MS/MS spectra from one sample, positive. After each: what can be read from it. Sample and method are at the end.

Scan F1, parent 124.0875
(82.0637 | 1039) C5H8N+ (CH2N2 lost);
(83.0608 | 1593) C4H7N2+ (C2H3N lost);
(87.0019 | 1085);
(124.0869 | 9999) C6H10N3+ precursor
Annotation: Composition C6H10N3+; not identified further. Confidence 0.92. tR 578 s.

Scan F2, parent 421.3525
(89.0592 | 5576);
(89.0761 | 922);
(99.1196 | 835);
(107.0690 | 1210) C4H11O3+;
(111.1136 | 792);
(113.1394 | 1124);
(117.0973 | 1182);
(127.1504 | 893);
(131.0694 | 922) C6H11O3+;
(133.0854 | 9540);
(134.0888 | 1412);
(141.0551 | 792) C7H9O3+;
(147.0942 | 792);
(151.0952 | 1887) C6H15O4+;
(152.0995 | 807);
(177.1104 | 2566);
(183.2094 | 2204) C13H27+;
(195.1229 | 1440) C8H19O5+;
(228.2484 | 821);
(239.1501 | 9999) C10H23O6+ (C13H26 lost);
(240.1534 | 807);
(255.2347 | 1887);
(256.0823 | 835);
(271.2665 | 2780);
(271.2982 | 821) C18H39O+ (C5H10O5 lost);
(294.9317 | 922);
(315.2856 | 879);
(421.3526 | 9120) C23H49O6+ precursor
Annotation: Ion C23H49O6+, likely [M+H]+ of C23H48O6; structure open. Likely class: Organooxygen compounds. Confidence 0.91. tR 434 s.
Ranked candidates for C23H48O6 [M+H]+: 2-[2-[2-[2-(2-tridecoxyethoxy)ethoxy]ethoxy]ethoxy]ethanol, CCCCCCCCCCCCCOCCOCCOCCOCCOCCO, p=46%; CC(C)CC(C)CC(C)CC(C)COCCOCCOCCOCCOCCO, p=4%; CC(C)CC(C)CCCC(C)CCOCCOCCOCCOCCOCCO, p=3%; none of these, p=47%

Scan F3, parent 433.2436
(92.9966 | 724);
(97.1019 | 2104) C7H13+;
(101.0968 | 792) C6H13O+;
(119.0827 | 792);
(125.0958 | 3586) C8H13O+;
(135.0785 | 1278);
(143.1084 | 746);
(154.8985 | 814);
(157.1756 | 644);
(171.1030 | 1402);
(172.1080 | 622);
(189.1139 | 2274);
(190.1142 | 713);
(209.0807 | 860) C11H13O4+;
(221.2067 | 668);
(227.1283 | 9999) C12H19O4+;
(228.1331 | 1357);
(229.1293 | 622);
(229.2046 | 611);
(234.1214 | 724);
(245.1386 | 5986) C12H21O5+ (C9H16O4 lost);
(294.8704 | 848);
(377.1429 | 633);
(397.2212 | 2431) C21H33O7+ (2 H2O lost);
(397.2792 | 644);
(398.2237 | 1007);
(415.2315 | 8495) C21H35O8+ (H2O lost);
(416.2366 | 1776)
Annotation: Tentative composition C21H37O9+. tR 267 s.

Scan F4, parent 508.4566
(89.0601 | 884);
(97.0999 | 466) C7H13+;
(113.1345 | 451);
(117.0914 | 385);
(125.1334 | 224);
(133.0870 | 1504);
(134.0892 | 231);
(141.1614 | 260);
(151.0967 | 260);
(177.1140 | 1401);
(195.1254 | 352);
(197.2211 | 238);
(235.9286 | 275);
(239.1481 | 1122) C10H23O6+;
(240.1582 | 264);
(253.2937 | 271);
(336.7893 | 253);
(341.3407 | 389);
(342.3507 | 323);
(347.7161 | 253);
(373.2108 | 235);
(447.4057 | 301);
(491.4322 | 9999) C28H59O6+ (NH3 lost);
(491.4844 | 495);
(492.4353 | 2351);
(493.4362 | 598);
(506.9337 | 271);
(508.4550 | 2002) C28H62NO6+ precursor
Annotation: Ion C28H62NO6+, likely [M+NH4]+ of C28H58O6; structure open. Likely class: Organooxygen compounds. Confidence 0.96. tR 530 s.
Ranked candidates for C28H58O6 [M+NH4]+: 2-[2-[2-[2-(2-octadecoxyethoxy)ethoxy]ethoxy]ethoxy]ethanol, CCCCCCCCCCCCCCCCCCOCCOCCOCCOCCOCCO, p=44%; none of these, p=56%

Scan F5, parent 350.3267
(85.1015 | 424) C6H13+;
(89.0587 | 2152);
(91.0742 | 464) C4H11O2+;
(97.1044 | 481);
(100.1197 | 424);
(107.0709 | 1035) C4H11O3+;
(113.0605 | 424) C6H9O2+;
(114.8899 | 407);
(127.1479 | 505) C9H19+;
(133.0871 | 2225);
(133.1074 | 937);
(151.0967 | 9843) C6H15O4+ (C13H29N lost);
(152.1030 | 856);
(153.0975 | 497);
(155.8623 | 448);
(157.9815 | 611);
(197.9560 | 611);
(216.9226 | 416);
(228.2394 | 473);
(235.0073 | 407);
(271.2673 | 978);
(281.1369 | 424);
(332.2921 | 546);
(333.3001 | 9999) C19H41O4+ (NH3 lost);
(333.3593 | 440);
(334.3039 | 2053);
(334.4118 | 424);
(350.3306 | 464)
Annotation: Ion C19H44NO4+, likely [M+NH4]+ of C19H40O4; structure open. Likely class: Organooxygen compounds. Confidence 0.91. tR 435 s.
Ranked candidates for C19H40O4 [M+NH4]+: 2-[2-(2-tridecoxyethoxy)ethoxy]ethanol, CCCCCCCCCCCCCOCCOCCOCCO, p=50%; none of these, p=50%

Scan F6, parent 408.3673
(89.0596 | 1351);
(90.0658 | 376);
(107.0733 | 568);
(113.1374 | 529);
(133.0871 | 1972);
(134.0908 | 445);
(151.0986 | 361);
(154.0928 | 445);
(155.1062 | 437) C9H15O2+;
(173.1592 | 361);
(177.1109 | 729);
(185.1310 | 483);
(189.1067 | 361);
(194.8995 | 560);
(195.1228 | 7519) C8H19O5+;
(196.1269 | 1819);
(196.1476 | 483);
(197.1261 | 568);
(197.2266 | 361);
(225.1266 | 468);
(226.9527 | 368);
(309.2749 | 1067);
(319.9999 | 384);
(330.3127 | 399);
(377.2854 | 422);
(391.3415 | 9999) C22H47O5+ (NH3 lost);
(392.3462 | 1695);
(393.3488 | 445)
Annotation: Ion C22H50NO5+, likely [M+NH4]+ of C22H46O5; structure open. Confidence 0.93. tR 454 s.
Ranked candidates for C22H46O5 [M+NH4]+: 2-[2-[2-(2-tetradecoxyethoxy)ethoxy]ethoxy]ethanol, CCCCCCCCCCCCCCOCCOCCOCCOCCO, p=45%; CCCCCCCCCCC(C)CCOCCOCCOCCOCCO (in silico), p=3%; none of these, p=52%

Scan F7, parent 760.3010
(167.0741 | 2656);
(173.0626 | 2398);
(180.0863 | 2176) C6H14NO5+;
(190.0623 | 4170);
(205.0857 | 9999) C12H13O3+;
(206.0934 | 2103);
(217.0880 | 4465);
(219.1037 | 1919);
(223.0882 | 1919);
(235.0997 | 2878);
(238.1109 | 1955);
(247.0962 | 3579) C14H15O4+;
(265.1059 | 3689) C14H17O5+;
(266.1060 | 3469);
(266.1244 | 2656) C10H20NO7+;
(301.0734 | 2140);
(308.1107 | 1808) C15H18NO6+;
(309.0710 | 1992);
(325.1057 | 1771) C19H17O5+;
(372.1485 | 1955) C13H26NO11+;
(383.1544 | 2915) C15H27O11+;
(401.1657 | 4392) C15H29O12+;
(403.1732 | 2030) C22H27O7+;
(419.1651 | 4133);
(459.1933 | 2287);
(565.9398 | 1808);
(586.9542 | 2362);
(641.0629 | 2805)
Annotation: Composition C34H50NO18+; not identified further. Confidence 1.00. tR 166 s.

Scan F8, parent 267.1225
(84.0167 | 929);
(95.0845 | 1350) C7H11+ (C7H8O5 lost);
(108.0567 | 1593);
(110.8582 | 1549);
(116.0607 | 1438);
(130.0836 | 1261);
(131.0925 | 1172);
(159.0799 | 2522) C11H11O+ (C3H8O4 lost);
(161.0927 | 2367);
(162.1061 | 1527);
(173.0652 | 1460);
(187.0736 | 3098) C12H11O2+ (C2H8O3 lost);
(188.0777 | 1504);
(189.0495 | 1040);
(198.0680 | 1128);
(203.0758 | 1128);
(207.1021 | 1327) C12H15O3+ (C2H4O2 lost);
(218.1043 | 1172);
(221.1181 | 1172) C13H17O3+ (CH2O2 lost);
(224.9717 | 1106);
(231.1017 | 1704) C14H15O3+ (2 H2O lost);
(231.1396 | 1305);
(231.1712 | 1527);
(237.1211 | 1261);
(248.8775 | 1128);
(249.1129 | 9999) C14H17O4+ (H2O lost);
(250.1115 | 995);
(251.1974 | 951)
Annotation: Composition C14H19O5+; not identified further. Confidence 0.94. tR 166 s.

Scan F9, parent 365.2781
(126.0531 | 862) C4H9NNaO2+;
(127.0638 | 343);
(129.0495 | 552);
(135.1173 | 527) C10H15+;
(145.1000 | 377);
(151.1141 | 460);
(195.1052 | 393);
(220.1555 | 285);
(227.0009 | 310);
(234.1915 | 335);
(240.2293 | 686);
(241.2396 | 569);
(242.2423 | 460);
(262.2148 | 1532);
(263.2195 | 519);
(290.2327 | 569);
(290.3275 | 285);
(307.2736 | 1431);
(307.3087 | 443);
(308.2786 | 636);
(309.2844 | 352);
(318.9308 | 477);
(321.2960 | 368);
(335.2196 | 435);
(346.0983 | 494);
(363.1644 | 393);
(363.2856 | 285);
(365.2763 | 9999) C19H38N2NaO3+ precursor
Annotation: Lauramidopropyl betaine, CCCCCCCCCCCC(=O)NCCC[N+](C)(C)CC(=O)[O-] or a close isomer (C19H38N2O3, [M+Na]+). Confidence 1.00. tR 285 s.
Ranked candidates for C19H38N2O3 [M+Na]+: Lauramidopropyl betaine, CCCCCCCCCCCC(=O)NCCC[N+](C)(C)CC(=O)[O-], p=100%; none of these, p=0%

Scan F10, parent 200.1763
(136.1150 | 1204);
(138.9687 | 1075);
(156.1409 | 3117);
(160.9135 | 366);
(178.0830 | 323);
(178.9941 | 473);
(183.1501 | 9999) C10H19N2O+ (NH3 lost);
(183.1776 | 1333);
(183.8566 | 366);
(184.1560 | 1505)
Annotation: Composition C10H22N3O+; not identified further. This ion alone may not settle the call. Confidence 0.91. tR 204 s.

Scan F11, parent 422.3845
(85.1007 | 498) C6H13+;
(89.0621 | 664);
(90.0639 | 654);
(107.0794 | 439);
(133.0872 | 2470);
(134.0893 | 518);
(151.0994 | 508);
(177.1114 | 752);
(178.1228 | 527);
(179.1245 | 459);
(184.8920 | 547);
(190.0292 | 566);
(195.1231 | 5859) C8H19O5+;
(196.1283 | 928);
(197.1381 | 703);
(211.2508 | 527);
(226.9798 | 566);
(234.7454 | 459);
(310.0818 | 586);
(343.3115 | 576);
(365.2622 | 498);
(376.8571 | 469);
(382.3571 | 498);
(386.3206 | 478);
(405.3574 | 9999) C23H49O5+ (NH3 lost);
(405.4153 | 586);
(406.3560 | 1855) C22H48NO5+ (CH4 lost);
(406.4168 | 547)
Annotation: Ion C23H52NO5+, likely [M+NH4]+ of C23H48O5; structure open. Likely class: Organooxygen compounds. Confidence 0.93. tR 474 s.
Ranked candidates for C23H48O5 [M+NH4]+: 2-[2-[2-(2-pentadecoxyethoxy)ethoxy]ethoxy]ethanol, CCCCCCCCCCCCCCCOCCOCCOCCOCCO, p=46%; CC(C)CCCC(C)CCCC(C)CCOCCOCCOCCOCCO, p=3%; none of these, p=51%

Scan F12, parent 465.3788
(83.0844 | 1531) C6H11+;
(87.0502 | 803);
(89.0608 | 2898);
(113.1338 | 1305) C8H17+;
(117.0909 | 1932) C6H13O2+;
(133.0872 | 4165);
(141.1788 | 916);
(173.0825 | 1618);
(177.1108 | 2834);
(178.1176 | 715);
(183.1161 | 865) C14H15+;
(183.2134 | 1041);
(195.1255 | 1744);
(203.9669 | 727);
(221.1389 | 840);
(227.2339 | 1167);
(239.1517 | 790);
(239.1843 | 690);
(255.2311 | 3525) C16H31O2+;
(271.2639 | 1142) C17H35O2+ (C8H18O5 lost);
(283.1736 | 4831) C12H27O7+ (C13H26 lost);
(285.1712 | 702);
(315.1501 | 765);
(315.2901 | 1367) C19H39O3+ (C6H14O4 lost);
(421.3534 | 1167) C23H49O6+ (C2H4O lost);
(449.3412 | 865);
(463.7067 | 778);
(465.3770 | 9999) C25H53O7+ precursor
Annotation: Ion C25H53O7+, likely [M+H]+ of C25H52O7; structure open. Likely class: Organooxygen compounds. Confidence 0.91. tR 433 s.
Ranked candidates for C25H52O7 [M+H]+: CCCCCCCCCCCCCOCCOCCOCCOCCOCCOCCO, p=26%; CC(C)CCCCCCCCCCOCCOCCOCCOCCOCCOCCO, p=4%; none of these, p=70%

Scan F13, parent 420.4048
(85.0992 | 243);
(89.0598 | 1274);
(107.0692 | 215);
(111.1179 | 241);
(127.1511 | 202);
(133.0866 | 1561);
(151.0969 | 3923) C6H15O4+;
(152.0981 | 202);
(153.0975 | 234);
(169.1917 | 220);
(253.2874 | 239);
(297.3208 | 303);
(341.3402 | 628) C22H45O2+ (C2H9NO2 lost);
(342.3454 | 227);
(403.3787 | 9999) C24H51O4+ (NH3 lost);
(404.3835 | 2553);
(405.3846 | 466)
Annotation: Ion C24H54NO4+, likely [M+NH4]+ of C24H50O4; structure open. Confidence 0.97. tR 533 s.
Ranked candidates for C24H50O4 [M+NH4]+: 2-[2-(2-octadecoxyethoxy)ethoxy]ethanol, CCCCCCCCCCCCCCCCCCOCCOCCOCCO, p=50%; CC(C)CCCCCCCCCCCCCCCOCCOCCOCCO (in silico), p=3%; none of these, p=47%

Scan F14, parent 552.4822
(81.0351 | 514);
(89.0603 | 1074);
(97.0993 | 680);
(113.0562 | 560);
(115.1126 | 1006) C7H15O+;
(117.0919 | 718) C6H13O2+;
(133.0863 | 4099);
(139.0389 | 477) C7H7O3+;
(139.1444 | 461);
(146.1001 | 492);
(173.1551 | 908);
(177.1097 | 1528);
(177.1344 | 477);
(214.1581 | 1104) C15H20N+;
(239.1504 | 840) C10H23O6+;
(283.1769 | 1732);
(385.3663 | 779);
(489.3161 | 507);
(535.4551 | 9999) C30H63O7+ (NH3 lost);
(535.6257 | 477);
(536.4607 | 4895);
(536.9977 | 704);
(537.4647 | 923);
(543.3923 | 809);
(549.8972 | 1248);
(550.4123 | 477);
(550.6340 | 1452);
(552.4843 | 9809) C30H66NO7+ precursor
Annotation: Ion C30H66NO7+, likely [M+NH4]+ of C30H62O7; structure open. Likely class: Organooxygen compounds. Confidence 0.91. tR 529 s.
Ranked candidates for C30H62O7 [M+NH4]+: CCCCCCCCCCCCCCCCCCOCCOCCOCCOCCOCCOCCO, p=49%; none of these, p=51%

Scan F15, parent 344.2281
(89.0590 | 1167) C4H9O2+ from *CCOCCO;
(133.0860 | 2580) C6H13O3+ from *CCOCCOCCO;
(137.0956 | 290);
(145.0496 | 399);
(146.0731 | 271);
(166.0837 | 295);
(177.1138 | 1256);
(178.1152 | 428);
(185.0815 | 487) C9H13O4+ (C5H21NO4 lost);
(191.0748 | 310);
(221.1357 | 389);
(239.1518 | 679);
(265.1224 | 290);
(265.1677 | 290);
(272.0060 | 335);
(275.1033 | 281);
(283.1787 | 601);
(309.1863 | 345);
(309.2178 | 266);
(311.1314 | 551);
(327.2028 | 9999) C14H31O8+ (NH3 lost);
(328.1343 | 305);
(328.2043 | 2196);
(328.2531 | 281);
(328.9739 | 271);
(329.1362 | 345);
(329.2072 | 542);
(344.2282 | 1211) C14H34NO8+ precursor
Annotation: heptaethylene glycol, OCCOCCOCCOCCOCCOCCOCCO; C14H30O8, [M+NH4]+. No standard was run. Likely class: Organooxygen compounds. Confidence 0.93. tR 143 s.
Ranked candidates for C14H30O8 [M+NH4]+: heptaethylene glycol, OCCOCCOCCOCCOCCOCCOCCO, p=93%; none of these, p=7%

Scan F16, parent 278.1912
(91.0552 | 732) C7H7+ (C13H17N lost);
(105.0706 | 902) C8H9+ (C12H15N lost);
(117.0698 | 810) C9H9+ (C11H15N lost);
(118.0742 | 267);
(129.0698 | 286) C10H9+ (C10H15N lost);
(145.1023 | 247) C11H13+ (C9H11N lost);
(149.0303 | 378);
(155.0850 | 771) C12H11+ (C8H13N lost);
(156.0909 | 257);
(173.1254 | 315);
(178.0775 | 451);
(179.0868 | 752) C14H11+ (C6H13N lost);
(189.0659 | 247);
(191.0843 | 1183) C15H11+ (C5H13N lost);
(192.0925 | 635);
(193.1048 | 262);
(202.0811 | 485);
(203.0860 | 495);
(204.0925 | 592);
(205.1007 | 660) C16H13+ (C4H11N lost);
(206.1088 | 446);
(217.0985 | 456);
(218.1101 | 752);
(233.1317 | 1993) C18H17+ (C2H7N lost);
(233.1825 | 267);
(234.1320 | 1125);
(235.1404 | 281);
(278.1916 | 9999) C20H24N+ precursor
Annotation: Composition C20H24N+; not identified further. Likely class: Dibenzocycloheptenes. Confidence 1.00. tR 253 s.

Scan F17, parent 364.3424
(85.1044 | 298);
(89.0598 | 2695);
(91.0665 | 337);
(97.1025 | 318);
(99.1165 | 221);
(112.8935 | 241);
(113.1323 | 539) C8H17+;
(127.1529 | 366);
(133.0875 | 1603);
(141.1400 | 279);
(141.1617 | 274);
(151.0972 | 6547) C6H15O4+;
(152.0995 | 558);
(153.1687 | 274);
(197.2349 | 231);
(221.1591 | 217);
(241.2528 | 298);
(283.1670 | 424);
(285.2802 | 665) C18H37O2+ (C2H9NO2 lost);
(318.0894 | 250);
(319.2783 | 323);
(343.2154 | 226);
(347.3166 | 9999) C20H43O4+ (NH3 lost);
(347.3574 | 703);
(348.3179 | 2517);
(348.3671 | 279);
(349.3185 | 231);
(364.3390 | 260) C20H46NO4+ precursor
Annotation: Ion C20H46NO4+, likely [M+NH4]+ of C20H42O4; structure open. Likely class: Organooxygen compounds. Confidence 0.95. tR 457 s.
Ranked candidates for C20H42O4 [M+NH4]+: 2-[2-(2-tetradecoxyethoxy)ethoxy]ethanol, CCCCCCCCCCCCCCOCCOCCOCCO, p=47%; none of these, p=53%

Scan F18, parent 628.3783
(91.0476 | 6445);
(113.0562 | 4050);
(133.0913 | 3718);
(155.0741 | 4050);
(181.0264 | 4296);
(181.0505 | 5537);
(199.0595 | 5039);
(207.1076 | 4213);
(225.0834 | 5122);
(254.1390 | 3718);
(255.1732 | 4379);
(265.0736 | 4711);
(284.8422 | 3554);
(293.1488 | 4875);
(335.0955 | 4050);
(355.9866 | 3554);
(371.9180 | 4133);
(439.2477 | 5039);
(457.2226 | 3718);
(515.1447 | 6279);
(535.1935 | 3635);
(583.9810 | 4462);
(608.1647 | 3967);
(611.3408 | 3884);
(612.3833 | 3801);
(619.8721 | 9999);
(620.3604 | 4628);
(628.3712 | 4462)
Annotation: Unassigned. tR 206 s.

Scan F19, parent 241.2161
(97.1013 | 3984) C7H13+ (C8H16O2 lost);
(99.1156 | 6098) C7H15+ (C8H14O2 lost);
(109.1018 | 9999) C8H13+ (C7H16O2 lost);
(111.0780 | 3496);
(111.1167 | 5283) C8H15+ (C7H14O2 lost);
(125.0964 | 4633) C8H13O+ (C7H16O lost);
(129.0877 | 3332);
(149.0584 | 3171);
(150.1307 | 3496);
(171.1377 | 4309) C10H19O2+ (C5H10 lost);
(179.1111 | 4958);
(199.1745 | 1138);
(205.0215 | 3901);
(205.1985 | 3984);
(223.2090 | 4797)
Annotation: Composition C15H29O2+; not identified further. Confidence 0.96. tR 426 s.

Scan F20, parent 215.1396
(88.9580 | 556);
(91.0553 | 963) C7H7+ (C3H12N2O3 lost);
(94.0772 | 423);
(95.0515 | 478);
(95.0844 | 454) C7H11+ (C3H8N2O3 lost);
(101.1168 | 493);
(109.1003 | 1284) C8H13+ (C2H6N2O3 lost);
(110.1059 | 462);
(111.0823 | 376);
(111.1205 | 572);
(119.0935 | 509);
(126.9936 | 399);
(136.1148 | 705);
(137.0958 | 431) C9H13O+ (CH6N2O2 lost);
(137.9605 | 376);
(141.0577 | 438);
(154.1229 | 6420) C9H16NO+ (CH3NO2 lost);
(155.1277 | 1543);
(157.1880 | 532);
(162.0124 | 423);
(163.0820 | 415);
(172.1330 | 9999) C9H18NO2+ (HNCO lost);
(172.1608 | 517);
(172.8246 | 423);
(173.1360 | 1332);
(180.1002 | 799) C10H14NO2+ (H2O + NH3 lost);
(197.1307 | 3540);
(215.1408 | 2905) C10H19N2O3+ precursor
Annotation: Ion C10H19N2O3+, likely [M+H]+ of C10H18N2O3; structure open. Confidence 0.94. tR 159 s.
Ranked candidates for C10H18N2O3 [M+H]+: Dethiobiotin, CC1NC(=O)NC1CCCCCC(=O)O, p=37%; 2-[1-[(carbamoylamino)methyl]cyclohexyl]acetic acid, NC(=O)NCC1(CC(=O)O)CCCCC1, p=16%; none of these, p=47%

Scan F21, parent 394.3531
(89.0602 | 294);
(133.0866 | 876);
(151.0966 | 388);
(177.1162 | 603);
(178.1201 | 267);
(187.1517 | 210);
(195.1226 | 2920) C8H19O5+ (C13H29N lost);
(196.1246 | 503);
(271.2581 | 220);
(313.1945 | 204);
(377.3265 | 9999) C21H45O5+ (NH3 lost);
(378.3311 | 2189);
(379.3282 | 349);
(392.2470 | 202);
(394.3527 | 338) C21H48NO5+ precursor
Annotation: Ion C21H48NO5+, likely [M+NH4]+ of C21H44O5; structure open. Likely class: Organooxygen compounds. Confidence 0.96. tR 437 s.
Ranked candidates for C21H44O5 [M+NH4]+: 2-[2-[2-(2-tridecoxyethoxy)ethoxy]ethoxy]ethanol, CCCCCCCCCCCCCOCCOCCOCCOCCO, p=24%; 2-[2-[2-[2-(11-methyldodecoxy)ethoxy]ethoxy]ethoxy]ethanol, CC(C)CCCCCCCCCCOCCOCCOCCOCCO, p=10%; CCCCCCCCCC(C)CCOCCOCCOCCOCCO (in silico), p=3%; none of these, p=63%

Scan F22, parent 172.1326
(93.0695 | 1243) C7H9+ (C2H9NO2 lost);
(109.1070 | 540);
(125.0966 | 1162) C8H13O+ (CH5NO lost);
(127.1303 | 1378);
(131.0536 | 1540);
(137.0949 | 3298) C9H13O+ (H2O + NH3 lost);
(150.0140 | 1000);
(154.0979 | 946);
(154.1234 | 5297) C9H16NO+ (H2O lost);
(172.1332 | 9999) C9H18NO2+ precursor
Annotation: Composition C9H18NO2+; not identified further. Possibly formed in the source. Confidence 1.00. tR 159 s.

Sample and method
Organism or sample type: Homo sapiens
Instrument: maXis
Run details: time: week 6.5; method: C18 positive ESI, maXis Q-TOF; treatment: common beauty products applied; clinical group: healthy; material: skin swab, Arm
Title: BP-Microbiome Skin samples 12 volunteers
